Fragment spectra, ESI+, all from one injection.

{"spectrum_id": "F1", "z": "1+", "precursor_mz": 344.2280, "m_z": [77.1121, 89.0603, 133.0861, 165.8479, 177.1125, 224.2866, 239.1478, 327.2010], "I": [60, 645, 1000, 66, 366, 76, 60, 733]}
[M+NH4]+ of C14H30O8: heptaethylene glycol, OCCOCCOCCOCCOCCOCCOCCO. RT 2.3 min.
Chance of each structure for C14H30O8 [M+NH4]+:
- heptaethylene glycol, OCCOCCOCCOCCOCCOCCOCCO, p=0.94
- none of these, p=0.06
Peak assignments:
- m/z 327.2010 C14H31O8+
- m/z 177.1125 C8H17O4+
- m/z 133.0861 C6H13O3+
- m/z 89.0603 C4H9O2+

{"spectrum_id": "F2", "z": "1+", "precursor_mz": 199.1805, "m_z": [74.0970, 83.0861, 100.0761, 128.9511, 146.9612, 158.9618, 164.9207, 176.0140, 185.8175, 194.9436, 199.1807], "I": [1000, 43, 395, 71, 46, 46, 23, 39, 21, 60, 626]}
Likely formula C11H22N2O ([M+H]+, ion C11H23N2O+). RT 2.4 min.
Chance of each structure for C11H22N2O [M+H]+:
- 3-cyclohexyl-1,1-diethylurea, CCN(CC)C(=O)NC1CCCCC1, p=0.15
- none of these, p=0.85
Peak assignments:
- m/z 199.1807 precursor
- m/z 100.0761 C5H10NO+
- m/z 83.0861 C6H11+
- m/z 74.0970 C4H12N+

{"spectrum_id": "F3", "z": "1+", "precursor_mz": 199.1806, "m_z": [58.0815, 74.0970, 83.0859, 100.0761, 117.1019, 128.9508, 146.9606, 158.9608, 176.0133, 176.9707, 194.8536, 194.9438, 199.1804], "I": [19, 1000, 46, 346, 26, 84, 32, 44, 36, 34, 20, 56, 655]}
Likely formula C11H22N2O ([M+H]+, ion C11H23N2O+). RT 2.5 min.
Chance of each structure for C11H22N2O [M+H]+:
- 3-cyclohexyl-1,1-diethylurea, CCN(CC)C(=O)NC1CCCCC1, p=0.15
- none of these, p=0.85
Peak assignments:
- m/z 199.1804 precursor
- m/z 100.0761 C5H10NO+
- m/z 83.0859 C6H11+
- m/z 74.0970 C4H12N+

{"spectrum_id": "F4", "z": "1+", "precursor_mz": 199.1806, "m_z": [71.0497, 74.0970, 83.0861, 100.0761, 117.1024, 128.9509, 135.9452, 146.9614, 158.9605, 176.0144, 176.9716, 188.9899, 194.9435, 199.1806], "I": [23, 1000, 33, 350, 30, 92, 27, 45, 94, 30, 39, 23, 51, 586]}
Likely formula C11H22N2O ([M+H]+, ion C11H23N2O+). RT 2.6 min.
Chance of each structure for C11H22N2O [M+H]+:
- 3-cyclohexyl-1,1-diethylurea, CCN(CC)C(=O)NC1CCCCC1, p=0.15
- none of these, p=0.85
Peak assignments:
- m/z 199.1806 precursor
- m/z 100.0761 C5H10NO+
- m/z 74.0970 C4H12N+

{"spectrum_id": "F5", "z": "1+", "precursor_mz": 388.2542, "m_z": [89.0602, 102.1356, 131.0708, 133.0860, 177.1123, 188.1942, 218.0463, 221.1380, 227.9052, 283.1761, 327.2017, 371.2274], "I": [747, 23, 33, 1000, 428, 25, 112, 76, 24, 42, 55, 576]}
[M+NH4]+ of C16H34O9: Octaethylene glycol, OCCOCCOCCOCCOCCOCCOCCOCCO. RT 2.8 min.
Chance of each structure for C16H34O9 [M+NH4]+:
- Octaethylene glycol, OCCOCCOCCOCCOCCOCCOCCOCCO, p=0.91
- none of these, p=0.09
Peak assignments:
- m/z 371.2274 C16H35O9+
- m/z 327.2017 C14H31O8+
- m/z 283.1761 C12H27O7+
- m/z 177.1123 C8H17O4+
- m/z 133.0860 C6H13O3+
- m/z 89.0602 C4H9O2+

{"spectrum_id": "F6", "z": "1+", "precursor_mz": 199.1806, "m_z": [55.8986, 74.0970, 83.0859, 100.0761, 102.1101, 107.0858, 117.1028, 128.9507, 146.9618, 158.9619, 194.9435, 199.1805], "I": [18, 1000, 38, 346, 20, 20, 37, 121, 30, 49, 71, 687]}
Likely formula C11H22N2O ([M+H]+, ion C11H23N2O+). Class: Organic carbonic acids and derivatives. RT 2.8 min.
Chance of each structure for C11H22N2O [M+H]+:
- 3-cyclohexyl-1,1-diethylurea, CCN(CC)C(=O)NC1CCCCC1, p=0.15
- none of these, p=0.85
Peak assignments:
- m/z 199.1805 precursor
- m/z 100.0761 C5H10NO+
- m/z 74.0970 C4H12N+

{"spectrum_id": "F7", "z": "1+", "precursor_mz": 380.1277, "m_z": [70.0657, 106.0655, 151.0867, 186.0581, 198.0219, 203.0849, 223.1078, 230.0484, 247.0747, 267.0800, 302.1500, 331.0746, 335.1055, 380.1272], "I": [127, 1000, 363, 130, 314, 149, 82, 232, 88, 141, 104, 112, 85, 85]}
Likely formula C17H21N3O5S ([M+H]+, ion C17H22N3O5S+). RT 2.9 min.
Peak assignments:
- m/z 380.1272 precursor
- m/z 335.1055 C16H19N2O4S+
- m/z 331.0746 C16H15N2O4S+
- m/z 302.1500 C16H20N3O3+
- m/z 267.0800 C12H15N2O3S+
- m/z 247.0747 C9H15N2O4S+
- m/z 230.0484 C9H12NO4S+
- m/z 223.1078 C11H15N2O3+
- m/z 198.0219 C8H8NO3S+
- m/z 186.0581 C8H12NO2S+
- m/z 151.0867 C8H11N2O+
- m/z 106.0655 C7H8N+
- m/z 70.0657 C4H8N+

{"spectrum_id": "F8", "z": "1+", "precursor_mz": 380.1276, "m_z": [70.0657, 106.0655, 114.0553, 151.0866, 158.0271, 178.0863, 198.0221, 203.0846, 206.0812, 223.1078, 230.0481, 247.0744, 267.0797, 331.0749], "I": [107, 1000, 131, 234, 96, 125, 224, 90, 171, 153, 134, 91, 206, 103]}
Likely formula C17H21N3O5S ([M+H]+, ion C17H22N3O5S+). Class: Carboxylic acids and derivatives. RT 3.1 min.
Peak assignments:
- m/z 331.0749 C16H15N2O4S+
- m/z 267.0797 C12H15N2O3S+
- m/z 247.0744 C9H15N2O4S+
- m/z 230.0481 C9H12NO4S+
- m/z 223.1078 C11H15N2O3+
- m/z 206.0812 C11H12NO3+
- m/z 203.0846 C8H15N2O2S+
- m/z 198.0221 C8H8NO3S+
- m/z 178.0863 C10H12NO2+
- m/z 158.0271 C6H8NO2S+
- m/z 151.0866 C8H11N2O+
- m/z 114.0553 C5H8NO2+
- m/z 106.0655 C7H8N+
- m/z 70.0657 C4H8N+

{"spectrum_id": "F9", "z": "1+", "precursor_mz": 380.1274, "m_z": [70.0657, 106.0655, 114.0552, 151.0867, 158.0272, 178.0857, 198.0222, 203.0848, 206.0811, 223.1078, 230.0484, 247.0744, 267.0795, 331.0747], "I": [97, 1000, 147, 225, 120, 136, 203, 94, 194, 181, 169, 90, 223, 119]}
Likely formula C17H21N3O5S ([M+H]+, ion C17H22N3O5S+). Class: Carboxylic acids and derivatives. RT 3.2 min.
Peak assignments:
- m/z 331.0747 C16H15N2O4S+
- m/z 267.0795 C12H15N2O3S+
- m/z 247.0744 C9H15N2O4S+
- m/z 230.0484 C9H12NO4S+
- m/z 223.1078 C11H15N2O3+
- m/z 206.0811 C11H12NO3+
- m/z 198.0222 C8H8NO3S+
- m/z 178.0857 C10H12NO2+
- m/z 158.0272 C6H8NO2S+
- m/z 151.0867 C8H11N2O+
- m/z 114.0552 C5H8NO2+
- m/z 106.0655 C7H8N+
- m/z 70.0657 C4H8N+

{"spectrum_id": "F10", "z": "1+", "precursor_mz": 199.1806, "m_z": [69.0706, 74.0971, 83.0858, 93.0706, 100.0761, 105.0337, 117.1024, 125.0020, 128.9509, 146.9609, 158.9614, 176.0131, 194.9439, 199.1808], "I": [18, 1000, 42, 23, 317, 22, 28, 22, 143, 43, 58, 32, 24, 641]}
Likely formula C11H22N2O ([M+H]+, ion C11H23N2O+). RT 3.3 min.
Chance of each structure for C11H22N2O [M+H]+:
- 3-cyclohexyl-1,1-diethylurea, CCN(CC)C(=O)NC1CCCCC1, p=0.15
- none of these, p=0.85
Peak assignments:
- m/z 199.1808 precursor
- m/z 100.0761 C5H10NO+
- m/z 83.0858 C6H11+
- m/z 74.0971 C4H12N+

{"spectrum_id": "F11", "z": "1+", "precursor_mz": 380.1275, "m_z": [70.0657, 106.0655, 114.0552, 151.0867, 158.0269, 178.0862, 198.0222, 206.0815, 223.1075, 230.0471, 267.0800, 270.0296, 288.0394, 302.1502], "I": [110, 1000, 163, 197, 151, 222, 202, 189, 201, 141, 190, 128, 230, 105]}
Likely formula C17H21N3O5S ([M+H]+, ion C17H22N3O5S+). RT 3.3 min.
Peak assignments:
- m/z 302.1502 C16H20N3O3+
- m/z 267.0800 C12H15N2O3S+
- m/z 223.1075 C11H15N2O3+
- m/z 206.0815 C11H12NO3+
- m/z 198.0222 C8H8NO3S+
- m/z 178.0862 C10H12NO2+
- m/z 158.0269 C6H8NO2S+
- m/z 151.0867 C8H11N2O+
- m/z 114.0552 C5H8NO2+
- m/z 106.0655 C7H8N+
- m/z 70.0657 C4H8N+

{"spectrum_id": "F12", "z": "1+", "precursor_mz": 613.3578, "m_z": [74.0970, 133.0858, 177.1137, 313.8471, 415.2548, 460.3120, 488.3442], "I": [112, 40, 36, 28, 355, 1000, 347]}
Unassigned. RT 3.3 min.

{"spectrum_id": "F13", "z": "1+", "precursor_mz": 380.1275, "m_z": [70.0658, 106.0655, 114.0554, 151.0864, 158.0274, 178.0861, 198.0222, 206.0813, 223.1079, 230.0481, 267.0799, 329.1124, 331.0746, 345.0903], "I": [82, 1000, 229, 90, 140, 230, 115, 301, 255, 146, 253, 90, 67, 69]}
Likely formula C17H21N3O5S ([M+H]+, ion C17H22N3O5S+). Class: Carboxylic acids and derivatives. RT 3.4 min.
Peak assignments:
- m/z 345.0903 C17H17N2O4S+
- m/z 331.0746 C16H15N2O4S+
- m/z 267.0799 C12H15N2O3S+
- m/z 230.0481 C9H12NO4S+
- m/z 223.1079 C11H15N2O3+
- m/z 206.0813 C11H12NO3+
- m/z 198.0222 C8H8NO3S+
- m/z 178.0861 C10H12NO2+
- m/z 158.0274 C6H8NO2S+
- m/z 151.0864 C8H11N2O+
- m/z 114.0554 C5H8NO2+
- m/z 106.0655 C7H8N+
- m/z 70.0658 C4H8N+

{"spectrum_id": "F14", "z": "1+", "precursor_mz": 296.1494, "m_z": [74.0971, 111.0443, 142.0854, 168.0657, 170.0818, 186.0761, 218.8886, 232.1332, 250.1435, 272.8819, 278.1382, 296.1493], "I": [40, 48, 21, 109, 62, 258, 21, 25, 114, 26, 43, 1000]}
Likely formula C15H21NO5 ([M+H]+, ion C15H22NO5+). RT 3.4 min.
Chance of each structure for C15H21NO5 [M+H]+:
- CC12OC(=O)C1(C(O)C1C=CCCC1)NC(=O)C2CCO, p=0.18
- CC12OCCC1C(=O)NC2(C(=O)O)C(O)C1C=CCCC1, p=0.07
- none of these, p=0.75
Peak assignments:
- m/z 296.1493 precursor
- m/z 278.1382 C15H20NO4+
- m/z 250.1435 C14H20NO3+
- m/z 232.1332 C14H18NO2+
- m/z 186.0761 C8H12NO4+
- m/z 170.0818 C8H12NO3+
- m/z 168.0657 C8H10NO3+
- m/z 142.0854 C7H12NO2+
- m/z 111.0443 C6H7O2+
- m/z 74.0971 C4H12N+

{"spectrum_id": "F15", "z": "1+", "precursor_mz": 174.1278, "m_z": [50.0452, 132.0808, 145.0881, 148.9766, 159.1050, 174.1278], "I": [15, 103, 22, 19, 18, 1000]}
Likely formula C12H15N ([M+H]+, ion C12H16N+). RT 3.7 min.
Chance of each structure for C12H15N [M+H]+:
- 2,2,4-Trimethyl-1,2-dihydroquinoline, CC1=CC(C)(C)Nc2ccccc21, p=0.41
- none of these, p=0.59
Peak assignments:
- m/z 174.1278 precursor
- m/z 159.1050 C11H13N+•
- m/z 145.0881 C10H11N+•
- m/z 132.0808 C9H10N+

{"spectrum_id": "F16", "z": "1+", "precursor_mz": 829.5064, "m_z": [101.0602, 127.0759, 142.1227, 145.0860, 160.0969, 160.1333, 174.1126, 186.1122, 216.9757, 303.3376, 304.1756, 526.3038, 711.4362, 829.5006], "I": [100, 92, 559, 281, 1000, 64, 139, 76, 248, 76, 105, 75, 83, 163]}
Likely formula C42H72N2O14 ([M+H]+, ion C42H73N2O14+). Class: Organooxygen compounds. RT 3.7 min.
Chance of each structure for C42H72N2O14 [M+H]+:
- CNC1C(O)C(OC2C(CC=O)CC(C)C(OC3CCC(N(C)C)C(C)O3)C=CC=CCC(C)OC(=O)CC(O)C2OC)OC(C)C1OC1CC(C)(O)C(O)C(C)O1 (in silico), p=0.19
- none of these, p=0.81
Peak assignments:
- m/z 829.5006 precursor
- m/z 304.1756 C14H26NO6+
- m/z 186.1122 C9H16NO3+
- m/z 174.1126 C8H16NO3+
- m/z 160.1333 C8H18NO2+
- m/z 160.0969 C7H14NO3+
- m/z 145.0860 C7H13O3+
- m/z 142.1227 C8H16NO+
- m/z 127.0759 C7H11O2+
- m/z 101.0602 C5H9O2+

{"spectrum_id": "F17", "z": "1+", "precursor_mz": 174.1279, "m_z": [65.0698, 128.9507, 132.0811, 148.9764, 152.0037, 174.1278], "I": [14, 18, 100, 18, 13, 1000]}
Likely formula C12H15N ([M+H]+, ion C12H16N+). RT 3.7 min.
Peak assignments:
- m/z 174.1278 precursor
- m/z 132.0811 C9H10N+

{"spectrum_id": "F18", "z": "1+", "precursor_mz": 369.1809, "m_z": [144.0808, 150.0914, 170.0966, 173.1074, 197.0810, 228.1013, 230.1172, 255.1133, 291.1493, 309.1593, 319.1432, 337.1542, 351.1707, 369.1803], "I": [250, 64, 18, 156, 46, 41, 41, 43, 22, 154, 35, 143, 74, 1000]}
Composition C21H25N2O4+; not identified further. RT 3.8 min.
Peak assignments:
- m/z 369.1803 precursor
- m/z 351.1707 C21H23N2O3+
- m/z 337.1542 C20H21N2O3+
- m/z 309.1593 C19H21N2O2+
- m/z 291.1493 C19H19N2O+
- m/z 255.1133 C15H15N2O2+
- m/z 230.1172 C14H16NO2+
- m/z 228.1013 C14H14NO2+
- m/z 197.0810 C10H13O4+
- m/z 173.1074 C11H13N2+
- m/z 170.0966 C12H12N+
- m/z 150.0914 C9H12NO+
- m/z 144.0808 C10H10N+

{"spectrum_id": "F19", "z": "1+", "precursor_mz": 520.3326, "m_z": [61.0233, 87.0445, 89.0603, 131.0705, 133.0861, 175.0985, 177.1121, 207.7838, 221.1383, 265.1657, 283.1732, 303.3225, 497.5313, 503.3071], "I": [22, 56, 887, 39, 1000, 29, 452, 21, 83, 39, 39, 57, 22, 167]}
undecaethylene glycol, C22H46O12, [M+NH4]+, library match (level 2). SMILES OCCOCCOCCOCCOCCOCCOCCOCCOCCOCCOCCO. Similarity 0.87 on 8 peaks. RT 3.8 min.
Peak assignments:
- m/z 503.3071 C22H47O12+
- m/z 221.1383 C10H21O5+
- m/z 177.1121 C8H17O4+
- m/z 133.0861 C6H13O3+
- m/z 131.0705 C6H11O3+
- m/z 89.0603 C4H9O2+
- m/z 87.0445 C4H7O2+

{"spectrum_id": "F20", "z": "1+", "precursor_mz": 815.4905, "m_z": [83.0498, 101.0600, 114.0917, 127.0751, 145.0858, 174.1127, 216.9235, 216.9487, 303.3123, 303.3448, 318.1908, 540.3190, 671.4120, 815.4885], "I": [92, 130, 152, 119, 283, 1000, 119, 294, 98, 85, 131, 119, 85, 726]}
Likely formula C41H70N2O14 ([M+H]+, ion C41H71N2O14+). RT 3.8 min.
Chance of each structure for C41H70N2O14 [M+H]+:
- COC1C(O)CC(=O)OC(C)CC=CC=CC(OC2CCC(N)C(C)O2)C(C)CC(CC=O)C1OC1OC(C)C(OC2CC(C)(O)C(O)C(C)O2)C(N(C)C)C1O, p=0.51
- none of these, p=0.49
Peak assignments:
- m/z 815.4885 precursor
- m/z 671.4120 C34H59N2O11+
- m/z 318.1908 C15H28NO6+
- m/z 174.1127 C8H16NO3+
- m/z 145.0858 C7H13O3+
- m/z 127.0751 C7H11O2+
- m/z 114.0917 C6H12NO+
- m/z 101.0600 C5H9O2+
- m/z 83.0498 C5H7O+

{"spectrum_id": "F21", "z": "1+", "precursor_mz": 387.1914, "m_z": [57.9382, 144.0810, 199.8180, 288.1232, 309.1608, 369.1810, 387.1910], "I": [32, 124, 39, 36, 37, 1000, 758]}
Likely formula C21H26N2O5 ([M+H]+, ion C21H27N2O5+). RT 3.9 min.
Peak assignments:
- m/z 387.1910 precursor
- m/z 369.1810 C21H25N2O4+
- m/z 144.0810 C10H10N+

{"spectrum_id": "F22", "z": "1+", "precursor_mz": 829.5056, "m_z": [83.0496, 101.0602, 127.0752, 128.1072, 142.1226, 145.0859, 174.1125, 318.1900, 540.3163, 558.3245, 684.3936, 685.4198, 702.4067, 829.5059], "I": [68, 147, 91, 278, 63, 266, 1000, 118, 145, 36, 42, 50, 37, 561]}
Likely formula C42H72N2O14 ([M+H]+, ion C42H73N2O14+). Class: Organooxygen compounds. RT 3.9 min.
Chance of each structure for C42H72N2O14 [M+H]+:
- CNC1CCC(OC2C=CC=CCC(C)OC(=O)CC(O)C(OC)C(OC3OC(C)C(OC4CC(C)(O)C(O)C(C)O4)C(N(C)C)C3O)C(CC=O)CC2C)OC1C (in silico), p=0.11
- none of these, p=0.89
Peak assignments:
- m/z 829.5059 precursor
- m/z 540.3163 C28H46NO9+
- m/z 174.1125 C8H16NO3+
- m/z 145.0859 C7H13O3+
- m/z 142.1226 C8H16NO+
- m/z 128.1072 C7H14NO+
- m/z 127.0752 C7H11O2+
- m/z 101.0602 C5H9O2+
- m/z 83.0496 C5H7O+

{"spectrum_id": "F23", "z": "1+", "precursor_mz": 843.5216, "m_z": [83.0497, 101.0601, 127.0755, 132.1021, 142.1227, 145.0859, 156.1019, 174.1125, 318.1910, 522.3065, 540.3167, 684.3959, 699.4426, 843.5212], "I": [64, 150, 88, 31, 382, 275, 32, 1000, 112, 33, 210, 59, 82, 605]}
[M+H]+, C43H74N2O14, COC1C(O)CC(=O)OC(C)CC=CC=CC(OC2CCC(N(C)C)C(C)O2)C(C)CC(CC=O)C1OC1OC(C)C(OC2CC(C)(O)C(O)C(C)O2)C(N(C)C)C1O, Spiramycin [level 2]. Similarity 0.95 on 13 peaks. RT 4.0 min.
Peak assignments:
- m/z 843.5212 precursor
- m/z 699.4426 C36H63N2O11+
- m/z 684.3959 C35H58NO12+
- m/z 540.3167 C28H46NO9+
- m/z 522.3065 C28H44NO8+
- m/z 318.1910 C15H28NO6+
- m/z 174.1125 C8H16NO3+
- m/z 156.1019 C8H14NO2+
- m/z 145.0859 C7H13O3+
- m/z 142.1227 C8H16NO+
- m/z 127.0755 C7H11O2+
- m/z 101.0601 C5H9O2+
- m/z 83.0497 C5H7O+

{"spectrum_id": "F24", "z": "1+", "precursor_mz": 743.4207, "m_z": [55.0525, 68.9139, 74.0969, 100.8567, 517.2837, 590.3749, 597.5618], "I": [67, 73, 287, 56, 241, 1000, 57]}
No confident match or formula. RT 4.0 min.

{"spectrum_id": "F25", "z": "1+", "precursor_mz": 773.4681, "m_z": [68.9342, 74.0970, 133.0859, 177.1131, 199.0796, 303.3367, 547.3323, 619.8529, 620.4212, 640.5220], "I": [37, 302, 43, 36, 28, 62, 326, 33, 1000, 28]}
Not annotated. RT 4.0 min.

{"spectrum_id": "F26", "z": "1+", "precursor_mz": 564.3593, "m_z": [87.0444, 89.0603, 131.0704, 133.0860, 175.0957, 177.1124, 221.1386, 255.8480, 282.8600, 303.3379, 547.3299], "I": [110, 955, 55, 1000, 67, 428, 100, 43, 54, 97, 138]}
[M+NH4]+ of C24H50O13: dodecaethylene glycol, OCCOCCOCCOCCOCCOCCOCCOCCOCCOCCOCCOCCO. Class: Organooxygen compounds. RT 4.0 min.
Chance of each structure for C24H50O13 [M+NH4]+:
- dodecaethylene glycol, OCCOCCOCCOCCOCCOCCOCCOCCOCCOCCOCCOCCO, p=0.97
- none of these, p=0.03
Peak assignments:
- m/z 221.1386 C10H21O5+
- m/z 177.1124 C8H17O4+
- m/z 175.0957 C8H15O4+
- m/z 133.0860 C6H13O3+
- m/z 131.0704 C6H11O3+
- m/z 89.0603 C4H9O2+
- m/z 87.0444 C4H7O2+

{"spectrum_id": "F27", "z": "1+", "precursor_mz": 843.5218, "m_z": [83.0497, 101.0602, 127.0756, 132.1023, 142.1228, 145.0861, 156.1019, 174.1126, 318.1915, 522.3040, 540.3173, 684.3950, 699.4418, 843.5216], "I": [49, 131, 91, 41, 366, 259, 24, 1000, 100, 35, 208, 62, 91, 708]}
[M+H]+, C43H74N2O14, COC1C(O)CC(=O)OC(C)CC=CC=CC(OC2CCC(N(C)C)C(C)O2)C(C)CC(CC=O)C1OC1OC(C)C(OC2CC(C)(O)C(O)C(C)O2)C(N(C)C)C1O, Spiramycin [level 2]. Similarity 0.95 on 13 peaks. RT 4.1 min.
Peak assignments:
- m/z 843.5216 precursor
- m/z 699.4418 C36H63N2O11+
- m/z 540.3173 C28H46NO9+
- m/z 318.1915 C15H28NO6+
- m/z 174.1126 C8H16NO3+
- m/z 156.1019 C8H14NO2+
- m/z 145.0861 C7H13O3+
- m/z 142.1228 C8H16NO+
- m/z 127.0756 C7H11O2+
- m/z 101.0602 C5H9O2+
- m/z 83.0497 C5H7O+

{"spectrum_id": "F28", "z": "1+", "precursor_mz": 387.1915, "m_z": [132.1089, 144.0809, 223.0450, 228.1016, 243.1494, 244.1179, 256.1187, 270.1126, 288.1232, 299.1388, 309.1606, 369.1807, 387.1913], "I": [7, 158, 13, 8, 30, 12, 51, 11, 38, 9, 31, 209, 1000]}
Likely formula C21H26N2O5 ([M+H]+, ion C21H27N2O5+). RT 4.1 min.
Peak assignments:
- m/z 387.1913 precursor
- m/z 369.1807 C21H25N2O4+
- m/z 309.1606 C19H21N2O2+
- m/z 299.1388 C17H19N2O3+
- m/z 288.1232 C16H18NO4+
- m/z 270.1126 C16H16NO3+
- m/z 256.1187 C12H18NO5+
- m/z 244.1179 C11H18NO5+
- m/z 243.1494 C15H19N2O+
- m/z 228.1016 C14H14NO2+
- m/z 144.0809 C10H10N+

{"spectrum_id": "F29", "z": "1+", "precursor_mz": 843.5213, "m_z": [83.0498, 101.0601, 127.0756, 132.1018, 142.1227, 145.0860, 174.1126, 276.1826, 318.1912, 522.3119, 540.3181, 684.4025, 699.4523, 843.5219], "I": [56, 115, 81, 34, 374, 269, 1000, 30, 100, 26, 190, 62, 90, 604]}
Neutral formula C43H74N2O14 ([M+H]+); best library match Spiramycin, SMILES COC1C(O)CC(=O)OC(C)CC=CC=CC(OC2CCC(N(C)C)C(C)O2)C(C)CC(CC=O)C1OC1OC(C)C(OC2CC(C)(O)C(O)C(C)O2)C(N(C)C)C1O. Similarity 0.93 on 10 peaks. RT 4.2 min.
Peak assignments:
- m/z 843.5219 precursor
- m/z 540.3181 C28H46NO9+
- m/z 318.1912 C15H28NO6+
- m/z 174.1126 C8H16NO3+
- m/z 145.0860 C7H13O3+
- m/z 142.1227 C8H16NO+
- m/z 127.0756 C7H11O2+
- m/z 101.0601 C5H9O2+

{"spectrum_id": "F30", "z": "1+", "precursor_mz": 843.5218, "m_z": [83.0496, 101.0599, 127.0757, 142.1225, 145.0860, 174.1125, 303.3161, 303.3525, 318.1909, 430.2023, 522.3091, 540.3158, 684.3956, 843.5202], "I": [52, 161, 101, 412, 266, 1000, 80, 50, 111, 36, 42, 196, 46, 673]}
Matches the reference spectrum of Spiramycin. Formula C43H74N2O14, ion [M+H]+, structure COC1C(O)CC(=O)OC(C)CC=CC=CC(OC2CCC(N(C)C)C(C)O2)C(C)CC(CC=O)C1OC1OC(C)C(OC2CC(C)(O)C(O)C(C)O2)C(N(C)C)C1O. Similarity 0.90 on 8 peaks. RT 4.3 min.
Peak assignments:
- m/z 843.5202 precursor
- m/z 540.3158 C28H46NO9+
- m/z 318.1909 C15H28NO6+
- m/z 174.1125 C8H16NO3+
- m/z 145.0860 C7H13O3+
- m/z 142.1225 C8H16NO+
- m/z 127.0757 C7H11O2+
- m/z 101.0599 C5H9O2+
- m/z 83.0496 C5H7O+

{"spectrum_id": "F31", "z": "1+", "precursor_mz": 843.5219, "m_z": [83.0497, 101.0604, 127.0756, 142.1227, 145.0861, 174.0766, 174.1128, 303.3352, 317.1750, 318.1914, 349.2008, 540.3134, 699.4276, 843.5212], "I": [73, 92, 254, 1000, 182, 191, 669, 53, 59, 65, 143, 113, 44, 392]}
Tentative: Spiramycin (C43H74N2O14, [M+H]+), COC1C(O)CC(=O)OC(C)CC=CC=CC(OC2CCC(N(C)C)C(C)O2)C(C)CC(CC=O)C1OC1OC(C)C(OC2CC(C)(O)C(O)C(C)O2)C(N(C)C)C1O, or a close isomer. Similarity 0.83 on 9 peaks. RT 4.4 min.
Peak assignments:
- m/z 843.5212 precursor
- m/z 318.1914 C15H28NO6+
- m/z 174.1128 C8H16NO3+
- m/z 145.0861 C7H13O3+
- m/z 142.1227 C8H16NO+
- m/z 127.0756 C7H11O2+
- m/z 101.0604 C5H9O2+
- m/z 83.0497 C5H7O+

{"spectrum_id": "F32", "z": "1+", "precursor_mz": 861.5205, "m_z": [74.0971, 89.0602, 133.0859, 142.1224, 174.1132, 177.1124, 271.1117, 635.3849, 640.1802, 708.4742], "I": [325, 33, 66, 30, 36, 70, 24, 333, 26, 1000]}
Not annotated. RT 4.4 min.

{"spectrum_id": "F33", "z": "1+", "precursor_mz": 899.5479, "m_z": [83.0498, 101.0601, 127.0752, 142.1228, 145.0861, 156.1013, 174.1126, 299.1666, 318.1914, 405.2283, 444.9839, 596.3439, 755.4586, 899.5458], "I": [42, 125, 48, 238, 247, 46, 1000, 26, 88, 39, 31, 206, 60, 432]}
Likely formula C46H78N2O15 ([M+H]+, ion C46H79N2O15+). RT 4.5 min.
Chance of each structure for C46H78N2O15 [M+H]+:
- Spiramycin III, CCC(=O)OC1CC(=O)OC(C)CC=CC=CC(OC2CCC(N(C)C)C(C)O2)C(C)CC(CC=O)C(OC2OC(C)C(OC3CC(C)(O)C(O)C(C)O3)C(N(C)C)C2O)C1OC, p=0.47
- CCC(=O)OC1CC(=O)OC(C)CC=CC=CC(OC2CCC(N(C)C)C(C)O2)C(C)CC(OC=O)C(OC2OC(C)C(OC3CC(C)(O)C(O)C(C)O3)C(N(C)C)C2O)C1CC, p=0.09
- COC1C(OC(C)=O)CC(=O)OC(C)CC=CC=CC(OC2CCC(N(C)C)C(C)O2)C(C)CC(CC=O)C1OC1OC(C)C(OC2CC(C)(OC)C(O)C(C)O2)C(N(C)C)C1O (in silico), p=0.04
- CCC(=O)OC1C(OC2C(CC=O)CC(C)C(OC3CCC(N(C)C)C(C)O3)C=CC=CCC(C)OC(=O)CC(O)C2OC)OC(C)C(OC2CC(C)(O)C(O)C(C)O2)C1N(C)C, p=0.03
- none of these, p=0.37
Peak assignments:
- m/z 899.5458 precursor
- m/z 755.4586 C40H67O13+
- m/z 596.3439 C31H50NO10+
- m/z 318.1914 C15H28NO6+
- m/z 174.1126 C8H16NO3+
- m/z 156.1013 C8H14NO2+
- m/z 145.0861 C7H13O3+
- m/z 142.1228 C8H16NO+
- m/z 127.0752 C7H11O2+
- m/z 101.0601 C5H9O2+
- m/z 83.0498 C5H7O+

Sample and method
MS platform: Q Exactive HF
Preparation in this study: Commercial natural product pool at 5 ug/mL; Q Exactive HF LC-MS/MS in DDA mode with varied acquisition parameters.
Dose: 5 ug/mL
Method: DDA, NCE 20
Material: commercial natural products pool
Dataset: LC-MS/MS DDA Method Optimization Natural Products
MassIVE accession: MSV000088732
